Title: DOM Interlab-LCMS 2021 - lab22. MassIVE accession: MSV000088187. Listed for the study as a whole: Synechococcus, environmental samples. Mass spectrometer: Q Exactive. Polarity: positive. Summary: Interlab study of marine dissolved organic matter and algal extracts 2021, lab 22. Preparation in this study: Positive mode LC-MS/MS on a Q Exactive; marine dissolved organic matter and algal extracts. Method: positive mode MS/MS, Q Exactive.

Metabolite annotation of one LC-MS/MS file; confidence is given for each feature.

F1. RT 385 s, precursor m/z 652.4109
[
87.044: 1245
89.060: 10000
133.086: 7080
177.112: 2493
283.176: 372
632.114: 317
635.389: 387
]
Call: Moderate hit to HO-PEG14-OH, OCCOCCOCCOCCOCCOCCOCCOCCOCCOCCOCCOCCOCCOCCO; C28H58O15 as [M+NH4]+. The formula is firmer than the structure.
Peak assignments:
  177.112 = C8H17O4+
  133.086 = C6H13O3+
  89.060 = C4H9O2+
  87.044 = C4H7O2+

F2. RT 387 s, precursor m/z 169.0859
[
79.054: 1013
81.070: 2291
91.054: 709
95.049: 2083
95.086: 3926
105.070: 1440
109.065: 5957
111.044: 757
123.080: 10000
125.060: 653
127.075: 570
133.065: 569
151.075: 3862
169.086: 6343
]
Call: Level 3: related to the [M+H]+ ion of Terrein, CCCC1CC(=O)C(=O)C1=O, with +CH2 (+14.0157 Da). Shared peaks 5, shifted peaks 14. Ion C9H13O3+, neutral C9H12O3. The scaffold is a hypothesis.
Peak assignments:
  169.086 = precursor
  151.075 = C9H11O2+ loss of H2O
  133.065 = C9H9O+ loss of 2 H2O
  127.075 = C7H11O2+ loss of C2H2O
  125.060 = C7H9O2+ loss of C2H4O
  123.080 = C8H11O+ loss of CH2O2
  111.044 = C6H7O2+ loss of C3H6O
  109.065 = C7H9O+ loss of C2H4O2
  105.070 = C8H9+ loss of CH2O2 + H2O
  95.086 = C7H11+ loss of C2H2O3
  95.049 = C6H7O+ loss of C3H6O2
  91.054 = C7H7+ loss of C2H6O3
  81.070 = C6H9+ loss of C3H4O3
  79.054 = C6H7+ loss of C3H6O3

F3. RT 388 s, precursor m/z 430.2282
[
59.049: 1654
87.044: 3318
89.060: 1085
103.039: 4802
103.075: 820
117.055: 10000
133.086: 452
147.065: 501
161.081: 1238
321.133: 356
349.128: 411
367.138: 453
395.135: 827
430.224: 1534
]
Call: Ion C17H36NO11+, likely [M+NH4]+ of C17H32O11; structure open. Likely class: Carboxylic acids and derivatives.
Peak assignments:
  430.224 = precursor
  161.081 = C7H13O4+
  147.065 = C6H11O4+
  133.086 = C6H13O3+
  117.055 = C5H9O3+
  103.075 = C5H11O2+
  103.039 = C4H7O3+
  89.060 = C4H9O2+
  87.044 = C4H7O2+
  59.049 = C3H7O+
Structure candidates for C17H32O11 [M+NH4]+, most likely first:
  COC(=O)COCCOCCOCCOCCOCCOCCOCC(=O)O 0.44
  other 0.56

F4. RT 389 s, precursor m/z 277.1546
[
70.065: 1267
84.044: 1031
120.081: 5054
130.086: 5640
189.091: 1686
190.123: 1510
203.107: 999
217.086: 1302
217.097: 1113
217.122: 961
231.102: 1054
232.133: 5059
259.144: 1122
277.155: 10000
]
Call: Ion C15H21N2O3+, likely [M+H]+ of C15H20N2O3; structure open. Likely class: Carboxylic acids and derivatives.
Peak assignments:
  277.155 = precursor
  259.144 = C15H19N2O2+ loss of H2O
  232.133 = C14H18NO2+ loss of CH3NO
  231.102 = C14H15O3+ loss of CH6N2
  217.122 = C14H17O2+ loss of CH4N2O
  217.097 = C12H13N2O2+ loss of C3H8O
  217.086 = C13H13O3+ loss of C2H8N2
  203.107 = C13H15O2+ loss of C2H6N2O
  190.123 = C12H16NO+ loss of C3H5NO2
  189.091 = C12H13O2+ loss of C3H8N2O
  130.086 = C6H12NO2+
  120.081 = C8H10N+
  84.044 = C4H6NO+
  70.065 = C4H8N+

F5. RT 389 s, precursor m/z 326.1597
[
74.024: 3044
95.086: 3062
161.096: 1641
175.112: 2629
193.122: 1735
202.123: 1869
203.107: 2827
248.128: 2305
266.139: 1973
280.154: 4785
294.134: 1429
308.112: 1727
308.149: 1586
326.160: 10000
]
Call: Ion C16H24NO6+, likely [M+H]+ of C16H23NO6; structure open. Likely class: Carboxylic acids and derivatives.
Peak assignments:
  326.160 = precursor
  308.149 = C16H22NO5+ loss of H2O
  294.134 = C15H20NO5+ loss of CH4O
  280.154 = C15H22NO4+ loss of CH2O2
  266.139 = C14H20NO4+ loss of C2H4O2
  248.128 = C14H18NO3+ loss of C2H6O3
  203.107 = C13H15O2+
  202.123 = C13H16NO+
  193.122 = C12H17O2+
  175.112 = C12H15O+
  161.096 = C11H13O+
  95.086 = C7H11+
  74.024 = C2H4NO2+

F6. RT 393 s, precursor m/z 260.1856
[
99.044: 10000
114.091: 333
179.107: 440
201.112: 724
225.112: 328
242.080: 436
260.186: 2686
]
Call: Ion formula C13H26NO4+; adduct and structure open.
Peak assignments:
  260.186 = precursor
  201.112 = C10H17O4+ loss of C3H9N
  179.107 = C11H15O2+ loss of C2H11NO2
  99.044 = C5H7O2+
Structure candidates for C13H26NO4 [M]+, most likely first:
  [4-carboxy-3-(3-methylbutanoyloxy)butyl]-trimethylazanium, CC(C)CC(=O)OC(CC[N+](C)(C)C)CC(=O)O 0.08
  (4-carboxy-3-pentanoyloxybutyl)-trimethylazanium, CCCCC(=O)OC(CC[N+](C)(C)C)CC(=O)O 0.05
  other 0.87

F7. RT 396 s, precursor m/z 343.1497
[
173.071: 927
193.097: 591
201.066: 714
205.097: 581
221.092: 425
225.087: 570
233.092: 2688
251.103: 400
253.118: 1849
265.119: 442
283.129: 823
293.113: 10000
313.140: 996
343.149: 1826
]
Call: Ion C15H23N2O7+, likely [M+H]+ of C15H22N2O7; structure open. Likely class: Carboxylic acids and derivatives.
Peak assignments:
  343.149 = precursor
  313.140 = C14H21N2O6+ loss of CH2O
  293.113 = C14H17N2O5+ loss of CH6O2
  283.129 = C13H19N2O5+ loss of C2H4O2
  265.119 = C13H17N2O4+ loss of C2H6O3
  253.118 = C12H17N2O4+ loss of C3H6O3
  233.092 = C12H13N2O3+
  225.087 = C10H13N2O4+
  221.092 = C11H13N2O3+
  205.097 = C11H13N2O2+
  193.097 = C10H13N2O2+
  173.071 = C10H9N2O+

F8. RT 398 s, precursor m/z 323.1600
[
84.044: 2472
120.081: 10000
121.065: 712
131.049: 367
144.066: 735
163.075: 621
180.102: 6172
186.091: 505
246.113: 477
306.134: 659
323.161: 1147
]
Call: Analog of 3-amino-4-((1-methoxy-1-oxo-3-phenylpropan-2-yl)amino)-2-oxobutanoic acid pentanoyl chloride (CCCCC(=O)NC(CNC(Cc1ccccc1)C(=O)OC)C(=O)C(=O)O); mass difference -56.0262, -C3H4O. (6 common, 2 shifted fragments) Likely C16H22N2O5, observed as [M+H]+. The formula is firmer than the structure.
Peak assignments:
  323.161 = precursor
  180.102 = C10H14NO2+
  163.075 = C10H11O2+
  144.066 = C6H10NO3+
  131.049 = C9H7O+
  121.065 = C8H9O+
  120.081 = C8H10N+

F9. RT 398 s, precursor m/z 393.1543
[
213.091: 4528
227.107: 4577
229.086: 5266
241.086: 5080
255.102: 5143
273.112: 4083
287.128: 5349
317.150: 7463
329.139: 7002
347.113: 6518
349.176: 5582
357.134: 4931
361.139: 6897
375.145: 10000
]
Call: Ion C20H25O8+, likely [M+H]+ of C20H24O8; structure open.
Peak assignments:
  375.145 = C20H23O7+ loss of H2O
  357.134 = C20H21O6+ loss of 2 H2O
  347.113 = C18H19O7+ loss of C2H6O
  329.139 = C19H21O5+ loss of CH2O2 + H2O
  287.128 = C17H19O4+
  273.112 = C16H17O4+
  255.102 = C16H15O3+
  241.086 = C15H13O3+
  229.086 = C14H13O3+
  227.107 = C15H15O2+
  213.091 = C14H13O2+
Structure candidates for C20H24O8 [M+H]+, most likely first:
  CC1C(=O)OC2C(O)C34C5CC(C(C)(C)C)C36C=COC6OC4(C(=O)O5)C12O 0.07
  CC1C(=O)OC2CC34C5CC(C(C)(C)C)C36CC(=O)OC6OC4(C(=O)O5)C21O 0.06
  CC1C(=O)OC2C1C13OC4OC(=O)CC45C(C(C)(C)C)CC(OC1=O)C35C2O 0.05
  CC1C(=O)OC2CC34C5CC(C(C)(C)C)C36C(OC(=O)C6O)OC4(C(=O)O5)C21 0.04
  other 0.78

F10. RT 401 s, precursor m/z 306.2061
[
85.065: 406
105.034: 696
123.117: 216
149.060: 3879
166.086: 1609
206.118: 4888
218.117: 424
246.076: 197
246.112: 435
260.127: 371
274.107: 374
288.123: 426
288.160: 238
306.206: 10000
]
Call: Ion C18H28NO3+, likely [M+H]+ of C18H27NO3; structure open.
Peak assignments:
  306.206 = precursor
  218.117 = C13H16NO2+ loss of C5H12O
  206.118 = C12H16NO2+
  166.086 = C9H12NO2+
  149.060 = C9H9O2+
  123.117 = C9H15+
  105.034 = C7H5O+
  85.065 = C5H9O+
Structure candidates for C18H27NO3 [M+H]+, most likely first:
  CC1(C)CC(O)CC(C)(C)N1CCOC(=O)c1ccccc1 (in silico) 0.13
  other 0.87

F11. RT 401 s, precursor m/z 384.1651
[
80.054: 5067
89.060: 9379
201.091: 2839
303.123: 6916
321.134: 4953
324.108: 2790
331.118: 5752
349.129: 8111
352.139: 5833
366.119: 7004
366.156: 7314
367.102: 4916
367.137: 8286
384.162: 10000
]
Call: Ion formula C18H26NO8+; adduct and structure open.
Peak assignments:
  384.162 = precursor
  367.137 = C18H23O8+ loss of NH3
  366.156 = C18H24NO7+ loss of H2O
  352.139 = C17H22NO7+ loss of CH4O
  349.129 = C18H21O7+ loss of H2O + NH3
  331.118 = C18H19O6+ loss of 2 H2O + NH3
  324.108 = C15H18NO7+ loss of C3H8O
  321.134 = C17H21O6+ loss of CH5NO2
  303.123 = C17H19O5+ loss of CH7NO3
  201.091 = C13H13O2+
  89.060 = C4H9O2+

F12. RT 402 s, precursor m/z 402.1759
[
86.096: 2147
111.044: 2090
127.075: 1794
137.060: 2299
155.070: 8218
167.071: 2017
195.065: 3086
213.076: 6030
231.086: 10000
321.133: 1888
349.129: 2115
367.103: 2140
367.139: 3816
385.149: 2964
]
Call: Ion formula C18H28NO9+; adduct and structure open.
Peak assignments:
  385.149 = C18H25O9+ loss of NH3
  367.139 = C18H23O8+ loss of H2O + NH3
  349.129 = C18H21O7+ loss of 2 H2O + NH3
  321.133 = C17H21O6+ loss of CH7NO3
  231.086 = C10H15O6+
  213.076 = C10H13O5+
  195.065 = C10H11O4+
  167.071 = C9H11O3+
  155.070 = C8H11O3+
  137.060 = C8H9O2+
  127.075 = C7H11O2+
  111.044 = C6H7O2+

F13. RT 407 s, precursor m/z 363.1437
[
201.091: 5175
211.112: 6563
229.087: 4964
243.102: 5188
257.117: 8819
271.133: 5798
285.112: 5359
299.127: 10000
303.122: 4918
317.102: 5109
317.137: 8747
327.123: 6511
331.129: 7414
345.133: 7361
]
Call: Ion C19H23O7+, likely [M+H]+ of C19H22O7; structure open.
Peak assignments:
  345.133 = C19H21O6+ loss of H2O
  327.123 = C19H19O5+ loss of 2 H2O
  317.102 = C17H17O6+ loss of C2H6O
  299.127 = C18H19O4+ loss of CH2O2 + H2O
  285.112 = C17H17O4+ loss of C2H6O3
  271.133 = C17H19O3+ loss of C2H4O4
  257.117 = C16H17O3+
  243.102 = C15H15O3+
  229.087 = C14H13O3+
  211.112 = C15H15O+
  201.091 = C13H13O2+

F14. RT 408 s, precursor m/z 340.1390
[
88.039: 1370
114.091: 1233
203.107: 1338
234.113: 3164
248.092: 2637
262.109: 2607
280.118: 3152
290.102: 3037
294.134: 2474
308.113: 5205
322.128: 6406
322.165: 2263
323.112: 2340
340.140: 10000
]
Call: Ion formula C16H22NO7+; adduct and structure open.
Peak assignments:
  340.140 = precursor
  323.112 = C16H19O7+ loss of NH3
  322.128 = C16H20NO6+ loss of H2O
  308.113 = C15H18NO6+ loss of CH4O
  294.134 = C15H20NO5+ loss of CH2O2
  290.102 = C15H16NO5+ loss of CH6O2
  280.118 = C14H18NO5+ loss of C2H4O2
  248.092 = C13H14NO4+ loss of C3H8O3
  234.113 = C13H16NO3+
  203.107 = C13H15O2+
  114.091 = C6H12NO+
  88.039 = C3H6NO2+

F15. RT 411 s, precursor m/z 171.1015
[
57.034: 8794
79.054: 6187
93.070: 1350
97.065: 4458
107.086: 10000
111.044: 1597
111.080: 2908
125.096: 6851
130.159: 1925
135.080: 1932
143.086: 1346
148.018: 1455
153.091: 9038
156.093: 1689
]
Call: Ion formula C9H15O3+; adduct and structure open.
Peak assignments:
  153.091 = C9H13O2+ loss of H2O
  135.080 = C9H11O+ loss of 2 H2O
  125.096 = C8H13O+ loss of CH2O2
  111.080 = C7H11O+ loss of C2H4O2
  111.044 = C6H7O2+ loss of C3H8O
  107.086 = C8H11+ loss of CH2O2 + H2O
  97.065 = C6H9O+ loss of C3H6O2
  93.070 = C7H9+ loss of C2H6O3
  79.054 = C6H7+ loss of C3H8O3
  57.034 = C3H5O+

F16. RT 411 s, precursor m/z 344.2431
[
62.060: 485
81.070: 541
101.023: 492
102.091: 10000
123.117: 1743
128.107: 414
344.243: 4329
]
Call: Ion C18H34NO5+, likely [M+H]+ of C18H33NO5; structure open. Likely class: Fatty Acyls.
Peak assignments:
  344.243 = precursor
  128.107 = C7H14NO+
  123.117 = C9H15+
  102.091 = C5H12NO+
  101.023 = C4H5O3+
  81.070 = C6H9+
  62.060 = C2H8NO+
Structure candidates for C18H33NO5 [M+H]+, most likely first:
  CCCOC(=O)CCC(=O)OC1CC(C)(C)N(CCO)C(C)(C)C1 (in silico) 0.07
  CC(C)OC(=O)CCC(=O)OC1CC(C)(C)N(CCO)C(C)(C)C1 (in silico) 0.04
  other 0.89

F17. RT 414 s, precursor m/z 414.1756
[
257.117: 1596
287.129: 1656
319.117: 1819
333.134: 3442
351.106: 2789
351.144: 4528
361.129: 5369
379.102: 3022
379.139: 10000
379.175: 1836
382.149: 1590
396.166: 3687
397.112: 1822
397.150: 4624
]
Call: Ion formula C19H28NO9+; adduct and structure open.
Peak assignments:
  397.150 = C19H25O9+ loss of NH3
  396.166 = C19H26NO8+ loss of H2O
  382.149 = C18H24NO8+ loss of CH4O
  379.139 = C19H23O8+ loss of H2O + NH3
  361.129 = C19H21O7+ loss of 2 H2O + NH3
  351.144 = C18H23O7+ loss of CH5NO2
  351.106 = C17H19O8+ loss of C2H9NO
  333.134 = C18H21O6+ loss of CH7NO3
  319.117 = C17H19O6+ loss of C2H9NO3
  287.129 = C17H19O4+
  257.117 = C16H17O3+

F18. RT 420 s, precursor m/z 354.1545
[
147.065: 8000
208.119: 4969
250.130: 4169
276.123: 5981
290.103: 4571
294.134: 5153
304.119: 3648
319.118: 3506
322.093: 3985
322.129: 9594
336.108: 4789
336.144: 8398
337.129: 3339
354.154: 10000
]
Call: Ion formula C17H24NO7+; adduct and structure open.
Peak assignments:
  354.154 = precursor
  337.129 = C17H21O7+ loss of NH3
  336.144 = C17H22NO6+ loss of H2O
  322.129 = C16H20NO6+ loss of CH4O
  319.118 = C17H19O6+ loss of H2O + NH3
  304.119 = C16H18NO5+ loss of CH6O2
  294.134 = C15H20NO5+ loss of C2H4O2
  290.103 = C15H16NO5+ loss of C2H8O2
  276.123 = C15H18NO4+ loss of C2H6O3
  147.065 = C6H11O4+

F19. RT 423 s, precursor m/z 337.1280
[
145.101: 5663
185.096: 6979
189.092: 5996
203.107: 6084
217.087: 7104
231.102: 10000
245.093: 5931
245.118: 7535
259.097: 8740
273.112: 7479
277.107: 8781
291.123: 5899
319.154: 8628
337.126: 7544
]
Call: Tentative composition C17H21O7+.
Peak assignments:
  337.126 = precursor
  291.123 = C16H19O5+ loss of CH2O2
  277.107 = C15H17O5+ loss of C2H4O2
  273.112 = C16H17O4+ loss of CH2O2 + H2O
  259.097 = C15H15O4+ loss of C2H6O3
  245.118 = C15H17O3+ loss of C2H4O4
  231.102 = C14H15O3+
  217.087 = C13H13O3+
  203.107 = C13H15O2+
  189.092 = C12H13O2+
  185.096 = C13H13O+
  145.101 = C11H13+

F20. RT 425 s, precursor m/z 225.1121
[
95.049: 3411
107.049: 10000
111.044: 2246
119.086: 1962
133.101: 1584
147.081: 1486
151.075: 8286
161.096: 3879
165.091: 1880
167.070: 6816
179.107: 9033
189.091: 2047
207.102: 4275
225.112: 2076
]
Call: Ion formula C12H17O4+; adduct and structure open.
Peak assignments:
  225.112 = precursor
  207.102 = C12H15O3+ loss of H2O
  189.091 = C12H13O2+ loss of 2 H2O
  179.107 = C11H15O2+ loss of CH2O2
  167.070 = C9H11O3+ loss of C3H6O
  165.091 = C10H13O2+ loss of C2H4O2
  161.096 = C11H13O+ loss of CH2O2 + H2O
  151.075 = C9H11O2+ loss of C3H6O2
  147.081 = C10H11O+ loss of C2H6O3
  133.101 = C10H13+ loss of C2H4O4
  119.086 = C9H11+
  111.044 = C6H7O2+
  107.049 = C7H7O+
  95.049 = C6H7O+

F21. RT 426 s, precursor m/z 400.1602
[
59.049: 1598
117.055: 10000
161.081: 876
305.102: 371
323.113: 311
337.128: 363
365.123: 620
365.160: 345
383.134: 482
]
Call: Tentative composition C18H26NO9+.
Peak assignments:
  383.134 = C18H23O9+ loss of NH3
  365.123 = C18H21O8+ loss of H2O + NH3
  161.081 = C7H13O4+
  117.055 = C5H9O3+
  59.049 = C3H7O+

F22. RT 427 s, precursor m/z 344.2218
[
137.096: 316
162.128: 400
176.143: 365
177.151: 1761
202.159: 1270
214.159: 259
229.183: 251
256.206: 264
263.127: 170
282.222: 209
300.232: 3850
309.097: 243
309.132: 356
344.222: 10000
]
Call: Ion formula C21H30NO3+; adduct and structure open. Likely class: Pyridines and derivatives.
Peak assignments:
  344.222 = precursor
  300.232 = C20H30NO+ loss of CO2
  282.222 = C20H28N+ loss of CH2O3
  256.206 = C18H26N+ loss of C3H4O3
  214.159 = C15H20N+
  202.159 = C14H20N+
  177.151 = C12H19N+•
  176.143 = C12H18N+
  162.128 = C11H16N+
  137.096 = C9H13O+
Structure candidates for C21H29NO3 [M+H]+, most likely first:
  CCc1cc(CCC2(C3CCCC3)CC(=O)CC(=O)O2)cc(CC)n1 0.30
  other 0.70

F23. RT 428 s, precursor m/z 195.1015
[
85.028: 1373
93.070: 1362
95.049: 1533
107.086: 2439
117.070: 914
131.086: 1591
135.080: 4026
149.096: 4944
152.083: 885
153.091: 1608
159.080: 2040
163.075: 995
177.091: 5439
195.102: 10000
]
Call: Ion formula C11H15O3+; adduct and structure open.
Peak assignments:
  195.102 = precursor
  177.091 = C11H13O2+ loss of H2O
  163.075 = C10H11O2+ loss of CH4O
  159.080 = C11H11O+ loss of 2 H2O
  153.091 = C9H13O2+ loss of C2H2O
  152.083 = C9H12O2+•
  149.096 = C10H13O+ loss of CH2O2
  135.080 = C9H11O+ loss of C2H4O2
  131.086 = C10H11+ loss of CH2O2 + H2O
  117.070 = C9H9+ loss of C2H6O3
  107.086 = C8H11+ loss of C3H4O3
  95.049 = C6H7O+
  93.070 = C7H9+
  85.028 = C4H5O2+

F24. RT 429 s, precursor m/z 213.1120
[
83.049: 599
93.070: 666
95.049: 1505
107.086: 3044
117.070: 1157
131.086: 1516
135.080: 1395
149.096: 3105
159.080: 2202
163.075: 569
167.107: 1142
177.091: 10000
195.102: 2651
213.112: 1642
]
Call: Ion C11H17O4+, likely [M+H]+ of C11H16O4; structure open.
Peak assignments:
  213.112 = precursor
  195.102 = C11H15O3+ loss of H2O
  177.091 = C11H13O2+ loss of 2 H2O
  167.107 = C10H15O2+ loss of CH2O2
  163.075 = C10H11O2+ loss of CH6O2
  159.080 = C11H11O+ loss of 3 H2O
  149.096 = C10H13O+ loss of CH2O2 + H2O
  135.080 = C9H11O+ loss of C2H6O3
  131.086 = C10H11+ loss of CH6O4
  117.070 = C9H9+ loss of C2H8O4
  107.086 = C8H11+
  95.049 = C6H7O+
  93.070 = C7H9+
  83.049 = C5H7O+

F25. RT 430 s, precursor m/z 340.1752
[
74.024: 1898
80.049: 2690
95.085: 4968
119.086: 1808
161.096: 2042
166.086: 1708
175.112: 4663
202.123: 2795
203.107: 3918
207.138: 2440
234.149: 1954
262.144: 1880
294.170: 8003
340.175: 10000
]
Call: Ion C17H26NO6+, likely [M+H]+ of C17H25NO6; structure open. Likely class: Carboxylic acids and derivatives.
Peak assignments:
  340.175 = precursor
  294.170 = C16H24NO4+ loss of CH2O2
  262.144 = C15H20NO3+ loss of C2H6O3
  234.149 = C14H20NO2+
  207.138 = C13H19O2+
  203.107 = C13H15O2+
  202.123 = C13H16NO+
  175.112 = C12H15O+
  166.086 = C9H12NO2+
  161.096 = C11H13O+
  119.086 = C9H11+
  95.085 = C7H11+
  80.049 = C5H6N+
  74.024 = C2H4NO2+

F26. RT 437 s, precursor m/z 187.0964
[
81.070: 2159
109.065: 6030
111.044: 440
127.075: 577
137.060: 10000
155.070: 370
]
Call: Ion formula C9H15O4+; adduct and structure open.
Peak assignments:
  137.060 = C8H9O2+ loss of CH6O2
  127.075 = C7H11O2+ loss of C2H4O2
  111.044 = C6H7O2+ loss of C3H8O2
  109.065 = C7H9O+ loss of C2H6O3
  81.070 = C6H9+

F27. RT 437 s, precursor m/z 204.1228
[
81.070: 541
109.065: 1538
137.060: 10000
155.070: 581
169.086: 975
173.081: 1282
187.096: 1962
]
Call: Ion formula C9H18NO4+; adduct and structure open.
Peak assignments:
  187.096 = C9H15O4+ loss of NH3
  173.081 = C8H13O4+ loss of CH5N
  169.086 = C9H13O3+ loss of H2O + NH3
  155.070 = C8H11O3+ loss of CH7NO
  137.060 = C8H9O2+ loss of CH9NO2
  109.065 = C7H9O+ loss of C2H9NO3
  81.070 = C6H9+

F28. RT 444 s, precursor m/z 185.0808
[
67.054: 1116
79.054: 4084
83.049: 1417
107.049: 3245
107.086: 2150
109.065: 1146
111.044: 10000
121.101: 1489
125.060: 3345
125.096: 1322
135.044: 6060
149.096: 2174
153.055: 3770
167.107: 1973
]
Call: Ion formula C9H13O4+; adduct and structure open.
Peak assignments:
  153.055 = C8H9O3+ loss of CH4O
  135.044 = C8H7O2+ loss of CH6O2
  125.060 = C7H9O2+ loss of C2H4O2
  111.044 = C6H7O2+ loss of C3H6O2
  109.065 = C7H9O+ loss of C2H4O3
  107.086 = C8H11+ loss of CH2O4
  107.049 = C7H7O+ loss of C2H6O3
  83.049 = C5H7O+
  79.054 = C6H7+
  67.054 = C5H7+

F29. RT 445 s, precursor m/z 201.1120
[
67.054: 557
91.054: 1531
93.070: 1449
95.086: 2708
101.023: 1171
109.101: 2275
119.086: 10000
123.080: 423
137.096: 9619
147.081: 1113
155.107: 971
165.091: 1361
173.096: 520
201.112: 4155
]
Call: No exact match. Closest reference: Azelaic acid, O=C(O)CCCCCCCC(=O)O ([M+H]+ 189.1121), shifted by +12.0000 (+C). (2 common, 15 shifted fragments) So [M+H]+ of C10H16O4. The scaffold is a hypothesis.
Peak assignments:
  201.112 = precursor
  165.091 = C10H13O2+ loss of 2 H2O
  155.107 = C9H15O2+ loss of CH2O2
  147.081 = C10H11O+ loss of 3 H2O
  137.096 = C9H13O+ loss of CH2O2 + H2O
  123.080 = C8H11O+ loss of C2H6O3
  119.086 = C9H11+ loss of CH6O4
  109.101 = C8H13+ loss of C2H4O4
  95.086 = C7H11+
  93.070 = C7H9+
  91.054 = C7H7+
  67.054 = C5H7+

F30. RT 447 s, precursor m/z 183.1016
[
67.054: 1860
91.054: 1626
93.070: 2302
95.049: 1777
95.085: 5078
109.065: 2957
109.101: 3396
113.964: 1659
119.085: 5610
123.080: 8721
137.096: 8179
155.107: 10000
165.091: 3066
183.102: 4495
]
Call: Ion formula C10H15O3+; adduct and structure open.
Peak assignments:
  183.102 = precursor
  165.091 = C10H13O2+ loss of H2O
  155.107 = C9H15O2+ loss of CO
  137.096 = C9H13O+ loss of CH2O2
  123.080 = C8H11O+ loss of C2H4O2
  119.085 = C9H11+ loss of CH2O2 + H2O
  109.101 = C8H13+ loss of C2H2O3
  109.065 = C7H9O+ loss of C3H6O2
  95.085 = C7H11+ loss of C3H4O3
  95.049 = C6H7O+ loss of C4H8O2
  93.070 = C7H9+ loss of C3H6O3
  91.054 = C7H7+ loss of C3H8O3
  67.054 = C5H7+

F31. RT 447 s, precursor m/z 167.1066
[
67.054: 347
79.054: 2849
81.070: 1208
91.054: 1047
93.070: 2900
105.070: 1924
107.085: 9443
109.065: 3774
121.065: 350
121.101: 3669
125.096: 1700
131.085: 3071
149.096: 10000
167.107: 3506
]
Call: Ion formula C10H15O2+; adduct and structure open. May be an in-source fragment.
Peak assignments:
  167.107 = precursor
  149.096 = C10H13O+ loss of H2O
  131.085 = C10H11+ loss of 2 H2O
  125.096 = C8H13O+ loss of C2H2O
  121.101 = C9H13+ loss of CH2O2
  109.065 = C7H9O+ loss of C3H6O
  107.085 = C8H11+ loss of C2H4O2
  105.070 = C8H9+ loss of C2H6O2
  93.070 = C7H9+ loss of C3H6O2
  91.054 = C7H7+ loss of C3H8O2
  81.070 = C6H9+ loss of C4H6O2
  79.054 = C6H7+ loss of C4H8O2

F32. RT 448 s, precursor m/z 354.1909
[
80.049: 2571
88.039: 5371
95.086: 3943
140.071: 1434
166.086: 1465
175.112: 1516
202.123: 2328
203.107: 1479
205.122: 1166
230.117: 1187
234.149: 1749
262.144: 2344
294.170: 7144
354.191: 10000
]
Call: Ion C18H28NO6+, likely [M+H]+ of C18H27NO6; structure open.
Peak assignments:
  354.191 = precursor
  294.170 = C16H24NO4+ loss of C2H4O2
  262.144 = C15H20NO3+ loss of C3H8O3
  234.149 = C14H20NO2+
  205.122 = C13H17O2+
  203.107 = C13H15O2+
  202.123 = C13H16NO+
  175.112 = C12H15O+
  166.086 = C9H12NO2+
  140.071 = C7H10NO2+
  95.086 = C7H11+
  88.039 = C3H6NO2+
  80.049 = C5H6N+
Structure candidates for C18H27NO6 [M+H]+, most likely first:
  COC(=O)CC1C(C(C)=CC=CC(C)C(=O)OC)CNC1C(=O)OC (in silico) 0.14
  other 0.86

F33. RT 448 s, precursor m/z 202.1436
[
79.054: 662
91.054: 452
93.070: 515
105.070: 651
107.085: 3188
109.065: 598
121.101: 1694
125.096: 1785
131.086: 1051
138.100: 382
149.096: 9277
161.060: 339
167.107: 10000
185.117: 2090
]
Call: Level 3: related to the [M+NH4]+ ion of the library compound, CC(C)(O)C1CC=C(CCO)C(O)C1, with -CH4 (-16.0313 Da). (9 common, 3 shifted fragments) So [M+NH4]+ of C10H16O3. The scaffold is a hypothesis.
Peak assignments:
  167.107 = C10H15O2+ loss of H2O + NH3
  149.096 = C10H13O+ loss of 2 H2O + NH3
  131.086 = C10H11+ loss of H9NO3
  125.096 = C8H13O+ loss of C2H7NO2
  121.101 = C9H13+ loss of CH7NO3
  109.065 = C7H9O+ loss of C3H11NO2
  107.085 = C8H11+ loss of C2H9NO3
  105.070 = C8H9+ loss of C2H11NO3
  93.070 = C7H9+
  91.054 = C7H7+
  79.054 = C6H7+
